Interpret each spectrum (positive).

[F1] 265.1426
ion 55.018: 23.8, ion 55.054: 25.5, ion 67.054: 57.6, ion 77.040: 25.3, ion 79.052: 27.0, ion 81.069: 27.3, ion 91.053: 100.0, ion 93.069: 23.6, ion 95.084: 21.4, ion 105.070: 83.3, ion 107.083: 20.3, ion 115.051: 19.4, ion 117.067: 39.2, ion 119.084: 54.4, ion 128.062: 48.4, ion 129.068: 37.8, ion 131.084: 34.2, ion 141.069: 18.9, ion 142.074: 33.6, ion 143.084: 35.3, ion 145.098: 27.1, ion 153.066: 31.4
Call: The ion is C15H21O4+. Likely class: Prenol lipids. Elutes at 367 s.

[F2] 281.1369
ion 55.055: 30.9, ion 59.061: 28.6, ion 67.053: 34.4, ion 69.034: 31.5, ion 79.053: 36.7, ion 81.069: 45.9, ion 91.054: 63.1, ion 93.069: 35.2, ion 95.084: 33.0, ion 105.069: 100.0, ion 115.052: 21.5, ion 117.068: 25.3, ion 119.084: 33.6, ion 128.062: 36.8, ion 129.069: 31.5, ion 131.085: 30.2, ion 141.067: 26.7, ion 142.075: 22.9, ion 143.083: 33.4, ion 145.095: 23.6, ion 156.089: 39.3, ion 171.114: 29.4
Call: C15H21O5+; most likely C15H20O5 as [M+H]+. No structure assigned. Elutes at 369 s.

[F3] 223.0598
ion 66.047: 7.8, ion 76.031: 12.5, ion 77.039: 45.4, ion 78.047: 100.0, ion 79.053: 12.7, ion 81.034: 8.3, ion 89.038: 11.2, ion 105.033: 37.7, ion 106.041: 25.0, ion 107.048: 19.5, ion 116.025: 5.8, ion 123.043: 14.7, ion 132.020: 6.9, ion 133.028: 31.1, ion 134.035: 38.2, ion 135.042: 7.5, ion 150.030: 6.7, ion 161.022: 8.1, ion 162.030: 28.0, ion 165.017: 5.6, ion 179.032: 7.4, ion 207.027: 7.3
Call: C11H10O5, seen as [M+H]+. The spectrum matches Isofraxidin, COc1cc2ccc(=O)oc2c(OC)c1O (MSI level 2). Ambiguous: Fraxidin (COc1cc2ccc(=O)oc2c(O)c1OC) fits too. Class: Phenylpropanoids and polyketides > Coumarins and derivatives. Elutes at 371 s.

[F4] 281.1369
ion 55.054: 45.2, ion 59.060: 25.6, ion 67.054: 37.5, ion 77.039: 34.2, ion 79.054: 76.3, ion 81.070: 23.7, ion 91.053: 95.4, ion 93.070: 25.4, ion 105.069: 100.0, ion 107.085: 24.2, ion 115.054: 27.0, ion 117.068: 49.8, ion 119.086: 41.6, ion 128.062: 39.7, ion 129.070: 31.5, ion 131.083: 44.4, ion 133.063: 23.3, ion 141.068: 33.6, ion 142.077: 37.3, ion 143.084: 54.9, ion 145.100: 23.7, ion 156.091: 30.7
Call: C15H21O5+; most likely C15H20O5 as [M+H]+. No structure assigned. Likely class: Prenol lipids. Elutes at 373 s.
Chance of each structure for C15H20O5 [M+H]+: Artemisitene, C=C1C(=O)OC2OC3(C)CCC4C(C)CCC1C24OO3, p=18%; something else, p=82%

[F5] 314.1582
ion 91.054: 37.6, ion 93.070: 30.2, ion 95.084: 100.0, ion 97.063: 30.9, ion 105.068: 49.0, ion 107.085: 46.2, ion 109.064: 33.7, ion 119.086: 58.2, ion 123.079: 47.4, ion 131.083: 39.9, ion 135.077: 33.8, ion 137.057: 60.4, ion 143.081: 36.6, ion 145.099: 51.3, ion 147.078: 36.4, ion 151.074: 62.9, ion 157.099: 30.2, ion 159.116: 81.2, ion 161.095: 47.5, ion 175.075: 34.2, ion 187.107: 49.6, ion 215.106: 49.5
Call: C15H24NO6+; most likely C15H20O6 as [M+NH4]+. No structure assigned. Elutes at 373 s.
Chance of each structure for C15H20O6 [M+NH4]+: Cyclocalopin A, CC1=CCC2(C(O)C1=O)C1C(C)COC(=O)C1OC2(C)O, p=10%; something else, p=90%

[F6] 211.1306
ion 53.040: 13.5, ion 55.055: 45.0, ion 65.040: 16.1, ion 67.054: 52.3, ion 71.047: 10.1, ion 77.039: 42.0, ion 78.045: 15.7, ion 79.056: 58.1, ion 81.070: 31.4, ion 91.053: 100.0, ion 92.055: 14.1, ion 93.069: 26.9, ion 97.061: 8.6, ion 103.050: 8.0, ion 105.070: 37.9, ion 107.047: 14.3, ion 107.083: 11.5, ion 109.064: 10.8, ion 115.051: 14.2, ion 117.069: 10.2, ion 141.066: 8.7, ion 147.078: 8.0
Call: C12H19O3+; most likely C12H18O3 as [M+H]+. No structure assigned. Elutes at 375 s.

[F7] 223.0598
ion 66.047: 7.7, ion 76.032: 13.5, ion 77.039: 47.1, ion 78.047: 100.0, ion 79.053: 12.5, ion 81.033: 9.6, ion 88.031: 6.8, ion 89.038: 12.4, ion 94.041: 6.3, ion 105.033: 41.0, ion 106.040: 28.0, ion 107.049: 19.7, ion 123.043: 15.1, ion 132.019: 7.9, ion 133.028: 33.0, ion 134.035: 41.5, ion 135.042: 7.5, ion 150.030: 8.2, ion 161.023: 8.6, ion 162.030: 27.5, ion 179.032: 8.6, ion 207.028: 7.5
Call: Level 2: Isofraxidin | C11H10O5 | [M+H]+ | COc1cc2ccc(=O)oc2c(OC)c1O The isomer Fraxidin (COc1cc2ccc(=O)oc2c(O)c1OC) fits about as well. (Coumarins and derivatives). Elutes at 377 s.

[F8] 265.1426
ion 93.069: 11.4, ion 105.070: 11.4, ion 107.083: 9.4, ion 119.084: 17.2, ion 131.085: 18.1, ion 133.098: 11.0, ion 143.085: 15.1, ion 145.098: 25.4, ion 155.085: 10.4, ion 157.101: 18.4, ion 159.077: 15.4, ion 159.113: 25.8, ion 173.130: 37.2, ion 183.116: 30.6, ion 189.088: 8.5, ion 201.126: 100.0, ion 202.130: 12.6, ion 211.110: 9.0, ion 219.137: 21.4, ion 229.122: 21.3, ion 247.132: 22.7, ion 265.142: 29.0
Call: C15H21O4+; most likely C15H20O4 as [M+H]+. No structure assigned. Likely class: Prenol lipids. Elutes at 377 s.

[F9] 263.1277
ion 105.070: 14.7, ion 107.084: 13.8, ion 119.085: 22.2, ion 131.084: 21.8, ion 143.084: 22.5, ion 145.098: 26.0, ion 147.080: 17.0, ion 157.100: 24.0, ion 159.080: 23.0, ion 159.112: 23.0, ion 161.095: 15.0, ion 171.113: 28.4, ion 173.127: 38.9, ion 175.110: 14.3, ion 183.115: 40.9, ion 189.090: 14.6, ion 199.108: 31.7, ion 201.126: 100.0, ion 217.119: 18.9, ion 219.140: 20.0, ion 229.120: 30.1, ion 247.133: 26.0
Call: The ion is C15H19O4+. Elutes at 378 s.

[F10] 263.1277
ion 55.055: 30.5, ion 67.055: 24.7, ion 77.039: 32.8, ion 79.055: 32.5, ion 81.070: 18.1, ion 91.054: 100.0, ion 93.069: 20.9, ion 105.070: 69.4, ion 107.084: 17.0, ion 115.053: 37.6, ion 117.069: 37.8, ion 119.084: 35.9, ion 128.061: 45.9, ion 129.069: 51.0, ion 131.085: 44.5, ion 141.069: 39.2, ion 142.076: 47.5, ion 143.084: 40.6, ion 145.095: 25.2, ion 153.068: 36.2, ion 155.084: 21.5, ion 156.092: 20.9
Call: C15H19O4+; most likely C15H18O4 as [M+H]+. No structure assigned. Likely class: Prenol lipids. Elutes at 379 s.

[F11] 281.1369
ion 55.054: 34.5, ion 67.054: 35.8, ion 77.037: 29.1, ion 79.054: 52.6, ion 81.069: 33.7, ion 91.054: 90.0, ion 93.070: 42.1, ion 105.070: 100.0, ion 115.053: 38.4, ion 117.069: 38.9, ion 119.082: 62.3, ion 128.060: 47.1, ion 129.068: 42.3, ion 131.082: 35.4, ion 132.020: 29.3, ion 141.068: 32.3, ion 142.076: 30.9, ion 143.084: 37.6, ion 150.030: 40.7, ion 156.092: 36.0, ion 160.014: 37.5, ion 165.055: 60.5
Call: C15H21O5+; most likely C15H20O5 as [M+H]+. No structure assigned. Likely class: Prenol lipids. Elutes at 380 s.
Chance of each structure for C15H20O5 [M+H]+: Artemisitene, C=C1C(=O)OC2OC3(C)CCC4C(C)CCC1C24OO3, p=17%; something else, p=83%

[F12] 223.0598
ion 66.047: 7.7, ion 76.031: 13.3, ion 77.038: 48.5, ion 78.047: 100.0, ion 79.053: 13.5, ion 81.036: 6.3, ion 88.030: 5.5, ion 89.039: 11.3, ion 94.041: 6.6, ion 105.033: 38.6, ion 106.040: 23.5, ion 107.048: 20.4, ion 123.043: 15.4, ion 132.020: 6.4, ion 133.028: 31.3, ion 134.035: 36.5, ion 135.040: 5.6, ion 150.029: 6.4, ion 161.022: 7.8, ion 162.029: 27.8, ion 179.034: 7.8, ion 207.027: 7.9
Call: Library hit: Isofraxidin; C11H10O5; [M+H]+; COc1cc2ccc(=O)oc2c(OC)c1O. The isomer Fraxidin (COc1cc2ccc(=O)oc2c(O)c1OC) fits about as well. Belongs to Phenylpropanoids and polyketides > Coumarins and derivatives. Elutes at 382 s.

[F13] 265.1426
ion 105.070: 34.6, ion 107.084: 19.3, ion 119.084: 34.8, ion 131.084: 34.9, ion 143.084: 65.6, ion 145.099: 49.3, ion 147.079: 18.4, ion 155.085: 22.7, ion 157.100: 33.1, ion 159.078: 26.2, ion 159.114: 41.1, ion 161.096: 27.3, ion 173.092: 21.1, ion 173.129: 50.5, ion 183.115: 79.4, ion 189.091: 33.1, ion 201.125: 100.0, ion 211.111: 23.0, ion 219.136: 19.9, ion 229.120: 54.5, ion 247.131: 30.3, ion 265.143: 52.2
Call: The ion is C15H21O4+. Likely class: Prenol lipids. Elutes at 383 s.

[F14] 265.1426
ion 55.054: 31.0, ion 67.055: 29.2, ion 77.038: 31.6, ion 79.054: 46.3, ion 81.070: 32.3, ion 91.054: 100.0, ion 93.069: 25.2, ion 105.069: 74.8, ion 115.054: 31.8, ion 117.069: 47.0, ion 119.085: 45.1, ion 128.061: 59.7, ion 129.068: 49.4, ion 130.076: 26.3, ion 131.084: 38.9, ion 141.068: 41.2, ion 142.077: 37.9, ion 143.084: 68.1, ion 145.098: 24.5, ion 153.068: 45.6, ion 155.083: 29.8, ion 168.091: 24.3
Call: C15H21O4+; most likely C15H20O4 as [M+H]+. No structure assigned. Likely class: Prenol lipids. Elutes at 383 s.
Chance of each structure for C15H20O4 [M+H]+: C=C1C(=O)OCC1CC=C(C)CC1CC(C)C(=O)O1, p=28%; something else, p=72%

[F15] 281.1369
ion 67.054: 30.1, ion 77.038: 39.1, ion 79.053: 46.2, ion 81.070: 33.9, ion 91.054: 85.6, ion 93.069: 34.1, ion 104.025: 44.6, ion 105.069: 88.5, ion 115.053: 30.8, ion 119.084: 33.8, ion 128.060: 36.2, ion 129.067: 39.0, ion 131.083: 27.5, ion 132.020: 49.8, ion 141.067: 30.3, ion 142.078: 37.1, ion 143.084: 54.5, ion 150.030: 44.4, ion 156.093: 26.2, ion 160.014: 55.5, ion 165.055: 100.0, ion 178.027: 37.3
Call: C15H21O5+; most likely C15H20O5 as [M+H]+. No structure assigned. Likely class: Prenol lipids. Elutes at 384 s.
Chance of each structure for C15H20O5 [M+H]+: Artemisitene, C=C1C(=O)OC2OC3(C)CCC4C(C)CCC1C24OO3, p=17%; something else, p=83%

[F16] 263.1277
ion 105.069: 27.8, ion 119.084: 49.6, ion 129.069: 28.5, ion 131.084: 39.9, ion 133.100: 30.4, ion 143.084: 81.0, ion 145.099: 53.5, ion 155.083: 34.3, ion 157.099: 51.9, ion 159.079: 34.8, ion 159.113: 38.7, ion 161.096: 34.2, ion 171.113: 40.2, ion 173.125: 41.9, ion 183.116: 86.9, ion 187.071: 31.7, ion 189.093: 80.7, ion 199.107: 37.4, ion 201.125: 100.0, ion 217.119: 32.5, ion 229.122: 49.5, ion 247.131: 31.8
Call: The ion is C15H19O4+. Elutes at 386 s.

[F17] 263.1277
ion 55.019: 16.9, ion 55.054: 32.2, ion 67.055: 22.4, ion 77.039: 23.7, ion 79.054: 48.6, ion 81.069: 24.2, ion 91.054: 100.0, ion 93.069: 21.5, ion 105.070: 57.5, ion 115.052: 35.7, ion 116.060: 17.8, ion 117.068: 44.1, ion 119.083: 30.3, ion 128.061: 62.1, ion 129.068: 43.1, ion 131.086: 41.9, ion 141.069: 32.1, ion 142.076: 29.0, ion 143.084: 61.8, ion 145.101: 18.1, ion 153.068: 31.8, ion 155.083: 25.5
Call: C15H19O4+; most likely C15H18O4 as [M+H]+. No structure assigned. Likely class: Prenol lipids. Elutes at 386 s.

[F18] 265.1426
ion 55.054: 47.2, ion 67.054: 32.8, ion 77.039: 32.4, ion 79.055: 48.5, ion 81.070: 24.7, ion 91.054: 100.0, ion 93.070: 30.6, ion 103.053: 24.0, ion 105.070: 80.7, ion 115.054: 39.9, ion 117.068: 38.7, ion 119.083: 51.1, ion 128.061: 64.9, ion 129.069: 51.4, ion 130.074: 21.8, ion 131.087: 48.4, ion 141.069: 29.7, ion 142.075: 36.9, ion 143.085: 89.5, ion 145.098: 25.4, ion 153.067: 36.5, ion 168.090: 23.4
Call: C15H21O4+; most likely C15H20O4 as [M+H]+. No structure assigned. Likely class: Prenol lipids. Elutes at 388 s.
Chance of each structure for C15H20O4 [M+H]+: C=C1C(=O)OCC1CC=C(C)CC1CC(C)C(=O)O1, p=28%; something else, p=72%

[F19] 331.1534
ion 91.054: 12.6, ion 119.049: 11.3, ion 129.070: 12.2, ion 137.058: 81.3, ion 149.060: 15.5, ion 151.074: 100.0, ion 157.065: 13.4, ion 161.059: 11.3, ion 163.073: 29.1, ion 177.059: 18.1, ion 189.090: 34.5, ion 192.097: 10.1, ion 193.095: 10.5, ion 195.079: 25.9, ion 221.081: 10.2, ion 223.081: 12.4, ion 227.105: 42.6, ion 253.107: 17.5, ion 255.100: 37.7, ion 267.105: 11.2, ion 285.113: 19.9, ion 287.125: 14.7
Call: C19H23O5+; most likely C19H22O5 as [M+H]+. No structure assigned. Elutes at 388 s.

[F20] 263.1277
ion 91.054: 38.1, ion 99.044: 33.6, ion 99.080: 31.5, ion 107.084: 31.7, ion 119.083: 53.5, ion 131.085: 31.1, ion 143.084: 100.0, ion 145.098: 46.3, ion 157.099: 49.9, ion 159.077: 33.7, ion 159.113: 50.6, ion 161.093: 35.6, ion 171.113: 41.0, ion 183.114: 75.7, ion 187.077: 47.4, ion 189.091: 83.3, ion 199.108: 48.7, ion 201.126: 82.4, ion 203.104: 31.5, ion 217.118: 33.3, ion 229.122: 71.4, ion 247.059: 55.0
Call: The ion is C15H19O4+. Elutes at 389 s.

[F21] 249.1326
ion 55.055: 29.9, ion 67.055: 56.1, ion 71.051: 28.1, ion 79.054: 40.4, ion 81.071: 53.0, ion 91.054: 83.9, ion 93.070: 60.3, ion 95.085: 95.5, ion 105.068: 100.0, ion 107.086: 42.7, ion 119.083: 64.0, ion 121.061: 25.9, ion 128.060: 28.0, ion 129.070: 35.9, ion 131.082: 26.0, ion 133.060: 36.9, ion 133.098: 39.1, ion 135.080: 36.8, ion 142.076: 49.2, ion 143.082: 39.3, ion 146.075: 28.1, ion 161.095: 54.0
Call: Formula only (level 4): C11H20O6, [M+H]+. Elutes at 392 s.

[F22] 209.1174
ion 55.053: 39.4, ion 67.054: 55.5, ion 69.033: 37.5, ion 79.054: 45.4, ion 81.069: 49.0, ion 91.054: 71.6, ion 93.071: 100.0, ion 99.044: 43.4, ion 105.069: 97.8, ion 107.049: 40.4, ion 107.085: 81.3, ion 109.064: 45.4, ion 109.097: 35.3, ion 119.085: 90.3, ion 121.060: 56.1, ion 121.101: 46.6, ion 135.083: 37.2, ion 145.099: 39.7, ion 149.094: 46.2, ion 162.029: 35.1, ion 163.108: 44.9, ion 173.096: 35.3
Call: The ion is C12H17O3+. Elutes at 395 s.

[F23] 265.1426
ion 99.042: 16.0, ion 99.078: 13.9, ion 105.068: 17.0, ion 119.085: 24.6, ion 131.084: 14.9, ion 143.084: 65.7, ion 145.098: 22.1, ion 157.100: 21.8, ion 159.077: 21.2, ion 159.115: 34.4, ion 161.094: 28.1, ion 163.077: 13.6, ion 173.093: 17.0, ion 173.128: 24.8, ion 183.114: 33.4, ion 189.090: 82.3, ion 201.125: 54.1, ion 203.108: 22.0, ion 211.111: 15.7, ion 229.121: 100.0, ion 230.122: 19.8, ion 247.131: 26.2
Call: The ion is C15H21O4+. Likely class: Prenol lipids. Elutes at 396 s.

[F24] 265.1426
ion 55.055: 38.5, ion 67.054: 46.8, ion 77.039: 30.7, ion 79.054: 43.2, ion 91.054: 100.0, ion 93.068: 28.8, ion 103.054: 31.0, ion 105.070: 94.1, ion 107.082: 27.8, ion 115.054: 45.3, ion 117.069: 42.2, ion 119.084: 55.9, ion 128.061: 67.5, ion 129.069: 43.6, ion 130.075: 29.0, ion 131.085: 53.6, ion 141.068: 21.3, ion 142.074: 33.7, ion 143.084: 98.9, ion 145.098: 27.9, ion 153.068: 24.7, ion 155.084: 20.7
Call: C15H21O4+; most likely C15H20O4 as [M+H]+. No structure assigned. Likely class: Prenol lipids. Elutes at 397 s.
Chance of each structure for C15H20O4 [M+H]+: C=C1C(=O)OCC1CC=C(C)CC1CC(C)C(=O)O1, p=28%; something else, p=72%

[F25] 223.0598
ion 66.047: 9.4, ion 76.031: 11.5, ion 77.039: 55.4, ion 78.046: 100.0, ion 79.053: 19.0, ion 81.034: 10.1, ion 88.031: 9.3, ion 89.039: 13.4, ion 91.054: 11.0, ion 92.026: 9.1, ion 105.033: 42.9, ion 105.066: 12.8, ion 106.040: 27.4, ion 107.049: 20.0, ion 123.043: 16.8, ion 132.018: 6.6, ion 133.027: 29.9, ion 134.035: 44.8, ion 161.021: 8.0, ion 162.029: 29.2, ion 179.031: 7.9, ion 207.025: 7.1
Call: [M+H]+ of Isofraxidin (C11H10O5); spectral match. c1c(OC)c(O)c(OC)c2oc(=O)ccc12 The spectrum does not separate it from Fraxidin (COc1cc2ccc(=O)oc2c(O)c1OC). Belongs to Phenylpropanoids and polyketides > Coumarins and derivatives. Elutes at 400 s.

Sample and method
Organism or sample type: Sarcandra hainanensis
Mass spectrometer: 6520B Q-TOF LC/MS
Material: plant extract
Data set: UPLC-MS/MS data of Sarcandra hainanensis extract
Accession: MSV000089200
